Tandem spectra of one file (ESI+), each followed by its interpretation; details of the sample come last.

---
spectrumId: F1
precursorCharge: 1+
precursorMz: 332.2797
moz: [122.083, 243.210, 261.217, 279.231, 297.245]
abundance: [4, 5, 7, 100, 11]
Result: C18H38NO4+; most likely C18H34O4 as [M+NH4]+. No structure assigned. Confidence 0.97. Retention time: 19.1 min.
Fragment ions: 297.245 C18H33O3+ (H2O + NH3 lost) | 279.231 C18H31O2+ (2 H2O + NH3 lost) | 243.210 C18H27+ (H11NO4 lost)

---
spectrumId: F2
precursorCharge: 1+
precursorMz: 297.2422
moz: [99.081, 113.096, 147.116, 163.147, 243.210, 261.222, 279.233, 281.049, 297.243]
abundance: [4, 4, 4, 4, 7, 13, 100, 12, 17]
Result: Ion formula C18H33O3+; adduct and structure open. Confidence 1.00. Retention time: 19.1 min.
Fragment ions: 297.243 C18H33O3+ precursor | 279.233 C18H31O2+ (H2O lost) | 261.222 C18H29O+ (2 H2O lost) | 243.210 C18H27+ (3 H2O lost) | 147.116 C11H15+ | 113.096 C7H13O+

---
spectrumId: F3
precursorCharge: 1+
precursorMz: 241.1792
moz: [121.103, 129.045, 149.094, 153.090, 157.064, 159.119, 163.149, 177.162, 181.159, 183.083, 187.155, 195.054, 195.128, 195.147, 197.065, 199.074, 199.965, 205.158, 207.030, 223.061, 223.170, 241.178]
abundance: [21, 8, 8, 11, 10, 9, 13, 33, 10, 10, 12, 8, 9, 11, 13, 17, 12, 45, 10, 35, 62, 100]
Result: Ion formula C14H25O3+; adduct and structure open. Confidence 0.97. Retention time: 17.0 min.
Fragment ions: 241.178 C14H25O3+ precursor | 223.170 C14H23O2+ (H2O lost) | 205.158 C14H21O+ (2 H2O lost) | 181.159 C12H21O+ (C2H4O2 lost) | 177.162 C13H21+ (CH2O2 + H2O lost) | 163.149 C12H19+ (C2H6O3 lost) | 153.090 C9H13O2+ (C5H12O lost) | 121.103 C9H13+

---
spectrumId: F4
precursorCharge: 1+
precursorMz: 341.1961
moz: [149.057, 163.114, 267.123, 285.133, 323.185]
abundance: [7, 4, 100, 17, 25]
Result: C18H29O6+; most likely C18H28O6 as [M+H]+. No structure assigned. Confidence 0.95. Retention time: 18.9 min.
Structure candidates for C18H28O6 [M+H]+, most likely first: 0.21 CC(C)(C)c1cc(CCC(=O)OCC(CO)(CO)CO)ccc1O (in silico) | 0.79 none of these
Fragment ions: 323.185 C18H27O5+ (H2O lost) | 285.133 C14H21O6+ (C4H8 lost) | 267.123 C14H19O5+ (C4H10O lost)

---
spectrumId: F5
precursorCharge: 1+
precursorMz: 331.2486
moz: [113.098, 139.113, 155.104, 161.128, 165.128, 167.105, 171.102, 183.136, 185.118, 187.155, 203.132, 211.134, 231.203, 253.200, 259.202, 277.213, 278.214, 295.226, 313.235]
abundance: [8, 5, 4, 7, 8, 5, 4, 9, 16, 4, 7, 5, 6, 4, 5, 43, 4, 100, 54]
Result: C18H35O5+; most likely C18H34O5 as [M+H]+. No structure assigned. Likely class: Fatty Acyls. Confidence 0.95. Retention time: 17.4 min.
Fragment ions: 313.235 C18H33O4+ (H2O lost) | 295.226 C18H31O3+ (2 H2O lost) | 185.118 C10H17O3+ | 171.102 C9H15O3+ | 165.128 C11H17O+ | 139.113 C9H15O+ | 113.098 C7H13O+

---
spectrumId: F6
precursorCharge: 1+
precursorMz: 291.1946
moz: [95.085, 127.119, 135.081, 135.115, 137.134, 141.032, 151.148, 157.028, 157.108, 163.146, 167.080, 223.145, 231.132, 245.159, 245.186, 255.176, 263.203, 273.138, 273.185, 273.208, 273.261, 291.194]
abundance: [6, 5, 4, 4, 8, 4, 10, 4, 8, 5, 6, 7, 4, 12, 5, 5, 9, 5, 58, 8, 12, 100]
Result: Ion formula C18H27O3+; adduct and structure open. Confidence 0.91. Retention time: 16.8 min.
Structure candidates for C18H26O3 [M+H]+, most likely first: 0.26 oxabolone, CC12CCC3C4CCC(=O)C(O)=C4CCC3C1CCC2O | 0.04 CC12CCC3C4CCC(=O)C=C4C(O)CC3C1CCC2O | 0.70 none of these
Fragment ions: 291.194 C18H27O3+ precursor | 273.185 C18H25O2+ (H2O lost) | 263.203 C17H27O2+ (CO lost) | 255.176 C18H23O+ (2 H2O lost) | 151.148 C11H19+ | 137.134 C10H17+ | 135.081 C9H11O+ | 95.085 C7H11+

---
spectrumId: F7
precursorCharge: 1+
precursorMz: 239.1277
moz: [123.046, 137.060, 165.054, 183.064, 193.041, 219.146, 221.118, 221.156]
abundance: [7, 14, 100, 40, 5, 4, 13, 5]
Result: C13H19O4+; most likely C13H18O4 as [M+H]+. No structure assigned. Confidence 0.97. Retention time: 18.3 min.
Fragment ions: 221.118 C13H17O3+ (H2O lost) | 183.064 C9H11O4+ (C4H8 lost) | 165.054 C9H9O3+ (C4H10O lost) | 137.060 C8H9O2+

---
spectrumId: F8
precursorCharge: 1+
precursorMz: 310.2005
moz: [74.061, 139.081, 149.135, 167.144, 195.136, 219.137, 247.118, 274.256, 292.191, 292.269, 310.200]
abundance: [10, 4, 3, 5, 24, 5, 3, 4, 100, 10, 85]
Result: Ion formula C17H28NO4+; adduct and structure open. Confidence 0.99. Retention time: 16.9 min.
Fragment ions: 310.200 C17H28NO4+ precursor | 292.191 C17H26NO3+ (H2O lost) | 219.137 C14H19O2+ (C3H9NO2 lost) | 167.144 C11H19O+ | 74.061 C3H8NO+

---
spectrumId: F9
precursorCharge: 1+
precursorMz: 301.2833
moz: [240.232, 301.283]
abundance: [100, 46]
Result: C17H37N2O2+; most likely C17H36N2O2 as [M+H]+. No structure assigned. Confidence 0.99. Retention time: 17.2 min.
Structure candidates for C17H36N2O2 [M+H]+, most likely first: 0.30 lauramidopropyl dimethylamine oxide, CCCCCCCCCCCC(=O)NCCC[N+](C)(C)[O-] | 0.04 N-[3-(2-hydroxyethylamino)propyl]dodecanamide, CCCCCCCCCCCC(=O)NCCCNCCO | 0.04 N-[2-(2-hydroxyethylamino)ethyl]tridecanamide, CCCCCCCCCCCCC(=O)NCCNCCO | 0.62 none of these
Fragment ions: 301.283 C17H37N2O2+ precursor | 240.232 C15H30NO+ (C2H7NO lost)

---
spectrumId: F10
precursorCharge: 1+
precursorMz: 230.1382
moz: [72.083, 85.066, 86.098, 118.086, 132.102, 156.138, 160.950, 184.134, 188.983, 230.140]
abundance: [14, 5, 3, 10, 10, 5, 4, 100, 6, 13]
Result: C11H20NO4+; most likely C11H19NO4 as [M+H]+. No structure assigned. Confidence 0.99. Retention time: 16.6 min.
Fragment ions: 230.140 C11H20NO4+ precursor | 184.134 C10H18NO2+ (CH2O2 lost) | 156.138 C9H18NO+ (C2H2O3 lost) | 132.102 C6H14NO2+ (C5H6O2 lost) | 118.086 C5H12NO2+ | 85.066 C5H9O+

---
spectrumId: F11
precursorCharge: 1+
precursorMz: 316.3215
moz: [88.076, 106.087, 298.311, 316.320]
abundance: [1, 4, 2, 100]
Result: Ion formula C19H42NO2+; adduct and structure open. Confidence 1.00. Retention time: 18.9 min.
Fragment ions: 316.320 C19H42NO2+ precursor | 298.311 C19H40NO+ (H2O lost)

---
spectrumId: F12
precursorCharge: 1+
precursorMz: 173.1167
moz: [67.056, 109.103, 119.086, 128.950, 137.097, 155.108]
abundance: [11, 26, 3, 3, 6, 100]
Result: C9H17O3+; most likely C9H16O3 as [M+H]+. No structure assigned. Confidence 0.94. Retention time: 16.5 min.
Structure candidates for C9H16O3 [M+H]+, most likely first: 0.10 4-oxononanoic acid, CCCCCC(=O)CCC(=O)O | 0.06 6-(2-hydroxybutyl)oxan-2-one, CCC(O)CC1CCCC(=O)O1 | 0.84 none of these
Fragment ions: 155.108 C9H15O2+ (H2O lost) | 137.097 C9H13O+ (2 H2O lost)

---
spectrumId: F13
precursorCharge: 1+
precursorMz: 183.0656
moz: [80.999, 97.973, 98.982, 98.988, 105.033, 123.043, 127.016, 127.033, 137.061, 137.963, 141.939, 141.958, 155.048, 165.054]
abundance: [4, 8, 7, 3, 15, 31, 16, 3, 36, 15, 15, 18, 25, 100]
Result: C9H11O4+; most likely C9H10O4 as [M+H]+. No structure assigned. Confidence 0.97. Retention time: 18.3 min.
Structure candidates for C9H10O4 [M+H]+, most likely first: 0.11 Dihydrocaffeic acid, O=C(O)CCc1ccc(O)c(O)c1 | 0.05 COc1ccc(CC(=O)O)cc1O | 0.04 4-Hydroxyphenyllactic acid, CC(O)(C(=O)O)c1ccc(O)cc1 | 0.80 none of these
Fragment ions: 165.054 C9H9O3+ (H2O lost) | 137.061 C8H9O2+ (CH2O2 lost) | 123.043 C7H7O2+ (C2H4O2 lost) | 105.033 C7H5O+ (C2H6O3 lost) | 80.999 C4HO2+

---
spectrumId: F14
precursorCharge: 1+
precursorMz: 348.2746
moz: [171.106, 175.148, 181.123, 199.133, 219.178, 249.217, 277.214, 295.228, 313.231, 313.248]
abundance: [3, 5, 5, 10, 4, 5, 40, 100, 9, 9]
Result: C18H38NO5+; most likely C18H34O5 as [M+NH4]+. No structure assigned. Confidence 0.92. Retention time: 18.4 min.
Fragment ions: 295.228 C18H31O3+ (2 H2O + NH3 lost) | 277.214 C18H29O2+ (H9NO3 lost) | 181.123 C11H17O2+ | 175.148 C13H19+

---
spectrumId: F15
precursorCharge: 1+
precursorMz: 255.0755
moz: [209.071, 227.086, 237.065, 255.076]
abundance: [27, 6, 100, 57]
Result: C14H11N2O3+; most likely C14H10N2O3 as [M+H]+. No structure assigned. Confidence 0.97. Retention time: 16.8 min.
Structure candidates for C14H10N2O3 [M+H]+, most likely first: 0.23 6-(hydroxymethyl)phenazine-1-carboxylic acid, O=C(O)c1cccc2nc3c(CO)cccc3nc12 | 0.77 none of these
Fragment ions: 255.076 C14H11N2O3+ precursor | 237.065 C14H9N2O2+ (H2O lost) | 209.071 C13H9N2O+ (CH2O2 lost)

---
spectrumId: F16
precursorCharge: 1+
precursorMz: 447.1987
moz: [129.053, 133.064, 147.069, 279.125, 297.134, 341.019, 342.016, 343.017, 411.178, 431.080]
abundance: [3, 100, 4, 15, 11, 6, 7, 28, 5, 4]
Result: Ion formula C24H31O8+; adduct and structure open. Confidence 0.91. Retention time: 17.8 min.
Fragment ions: 411.178 C24H27O6+ (2 H2O lost) | 297.134 C15H21O6+ | 279.125 C15H19O5+ | 133.064 C9H9O+

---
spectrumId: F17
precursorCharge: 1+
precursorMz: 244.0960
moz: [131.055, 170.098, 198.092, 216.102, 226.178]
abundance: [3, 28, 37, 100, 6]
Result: Best formula C14H13NO3 as [M+H]+; not identified further. Retention time: 16.9 min.
Fragment ions: 216.102 C13H14NO2+ (CO lost) | 198.092 C13H12NO+ (CH2O2 lost) | 170.098 C12H12N+ (C2H2O3 lost)

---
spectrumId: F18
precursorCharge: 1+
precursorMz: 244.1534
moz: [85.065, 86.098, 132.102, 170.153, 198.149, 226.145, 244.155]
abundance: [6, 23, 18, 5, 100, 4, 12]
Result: Ion formula C12H22NO4+; adduct and structure open. Confidence 1.00. Retention time: 17.7 min.
Fragment ions: 244.155 C12H22NO4+ precursor | 198.149 C11H20NO2+ (CH2O2 lost) | 170.153 C10H20NO+ (C2H2O3 lost) | 132.102 C6H14NO2+ | 86.098 C5H12N+ | 85.065 C5H9O+

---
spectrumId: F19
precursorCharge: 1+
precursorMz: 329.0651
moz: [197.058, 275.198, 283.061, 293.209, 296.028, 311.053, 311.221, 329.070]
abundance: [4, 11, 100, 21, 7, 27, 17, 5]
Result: C17H13O7+; most likely C17H12O7 as [M+H]+. No structure assigned. Confidence 0.94. Retention time: 17.6 min.
Fragment ions: 311.053 C17H11O6+ (H2O lost) | 283.061 C16H11O5+ (CH2O2 lost)

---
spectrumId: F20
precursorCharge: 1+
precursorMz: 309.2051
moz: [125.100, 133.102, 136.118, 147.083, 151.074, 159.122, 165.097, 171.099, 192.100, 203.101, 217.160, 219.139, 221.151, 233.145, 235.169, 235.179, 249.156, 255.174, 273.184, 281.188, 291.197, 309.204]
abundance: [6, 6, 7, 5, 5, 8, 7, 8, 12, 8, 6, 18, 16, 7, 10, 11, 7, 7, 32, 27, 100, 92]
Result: Ion formula C18H29O4+; adduct and structure open. Confidence 0.90. Retention time: 17.7 min.
Fragment ions: 309.204 C18H29O4+ precursor | 291.197 C18H27O3+ (H2O lost) | 273.184 C18H25O2+ (2 H2O lost) | 255.174 C18H23O+ (3 H2O lost) | 235.169 C15H23O2+ (C3H6O2 lost) | 219.139 C14H19O2+ (C4H10O2 lost) | 217.160 C15H21O+ (C3H8O3 lost) | 151.074 C9H11O2+ | 133.102 C10H13+

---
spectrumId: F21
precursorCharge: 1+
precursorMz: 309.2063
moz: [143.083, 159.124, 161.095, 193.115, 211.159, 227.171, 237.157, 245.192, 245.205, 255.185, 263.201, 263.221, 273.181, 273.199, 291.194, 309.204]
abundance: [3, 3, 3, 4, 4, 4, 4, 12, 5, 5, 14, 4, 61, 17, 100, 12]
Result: C18H29O4+; most likely C18H28O4 as [M+H]+. No structure assigned. Confidence 0.90. Retention time: 16.8 min.
Fragment ions: 309.204 C18H29O4+ precursor | 291.194 C18H27O3+ (H2O lost) | 263.201 C17H27O2+ (CH2O2 lost) | 245.192 C17H25O+ (CH2O2 + H2O lost)

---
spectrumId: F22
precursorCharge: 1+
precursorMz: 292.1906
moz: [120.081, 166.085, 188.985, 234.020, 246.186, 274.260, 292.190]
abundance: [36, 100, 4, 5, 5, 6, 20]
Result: Level 3: C17H25NO3 | [M+H]+ | Phe-C8:0 or isomer | CCCCCCCC(=O)NC(Cc1ccccc1)C(=O)O. Retention time: 19.2 min.
Fragment ions: 292.190 C17H26NO3+ precursor | 246.186 C16H24NO+ (CH2O2 lost) | 166.085 C9H12NO2+ | 120.081 C8H10N+

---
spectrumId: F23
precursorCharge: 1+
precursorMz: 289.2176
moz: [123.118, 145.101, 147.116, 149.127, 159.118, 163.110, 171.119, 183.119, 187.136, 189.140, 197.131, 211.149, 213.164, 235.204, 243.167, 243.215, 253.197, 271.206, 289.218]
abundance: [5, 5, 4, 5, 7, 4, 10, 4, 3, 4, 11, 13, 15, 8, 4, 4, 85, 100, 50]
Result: Ion formula C19H29O2+; adduct and structure open. Confidence 1.00. Retention time: 16.9 min.
Fragment ions: 289.218 C19H29O2+ precursor | 271.206 C19H27O+ (H2O lost) | 253.197 C19H25+ (2 H2O lost) | 235.204 C16H27O+ (C3H2O lost) | 213.164 C16H21+ (C3H8O2 lost) | 211.149 C16H19+ (C3H10O2 lost) | 159.118 C12H15+ | 145.101 C11H13+ | 123.118 C9H15+

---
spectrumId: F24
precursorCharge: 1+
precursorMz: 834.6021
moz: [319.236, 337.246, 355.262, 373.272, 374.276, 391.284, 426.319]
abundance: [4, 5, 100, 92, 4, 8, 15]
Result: Ion formula C48H84NO10+; adduct and structure open. Confidence 0.95. Retention time: 17.7 min.
Fragment ions: 391.284 C24H39O4+ | 373.272 C24H37O3+ | 355.262 C24H35O2+

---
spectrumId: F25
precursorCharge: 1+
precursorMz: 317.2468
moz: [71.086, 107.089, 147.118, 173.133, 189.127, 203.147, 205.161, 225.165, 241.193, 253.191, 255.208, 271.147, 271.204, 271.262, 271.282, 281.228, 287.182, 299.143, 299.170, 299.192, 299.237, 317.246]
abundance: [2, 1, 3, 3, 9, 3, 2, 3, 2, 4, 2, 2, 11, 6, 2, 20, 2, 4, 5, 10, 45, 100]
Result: Ion formula C21H33O2+; adduct and structure open. Confidence 1.00. Retention time: 18.5 min.
Structure candidates for C21H32O2 [M+H]+, most likely first: 0.25 5beta-pregnan-3,20-dione, CC(=O)C1CCC2C3CCC4CC(=O)CCC4(C)C3CCC12C | 0.10 pregnenolone, CC(=O)C1CCC2C3CC=C4CC(O)CCC4(C)C3CCC12C | 0.04 C=CC1(O)CCC2(C)C(CCC3C4CCC(=O)C4(C)CCC32)C1 | 0.61 none of these
Fragment ions: 317.246 C21H33O2+ precursor | 299.237 C21H31O+ (H2O lost) | 281.228 C21H29+ (2 H2O lost) | 271.204 C19H27O+ (C2H6O lost) | 189.127 C13H17O+ | 173.133 C13H17+

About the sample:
Mass spectrometer: TripleTOF 5600
Study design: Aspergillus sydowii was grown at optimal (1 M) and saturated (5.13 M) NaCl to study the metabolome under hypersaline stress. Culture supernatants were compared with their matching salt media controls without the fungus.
Run details: material: culture medium; method: TripleTOF 5600+ positive, Phenyl-Hexyl nanoLC; treatment: 5.13 M NaCl; run type: medium control
Study: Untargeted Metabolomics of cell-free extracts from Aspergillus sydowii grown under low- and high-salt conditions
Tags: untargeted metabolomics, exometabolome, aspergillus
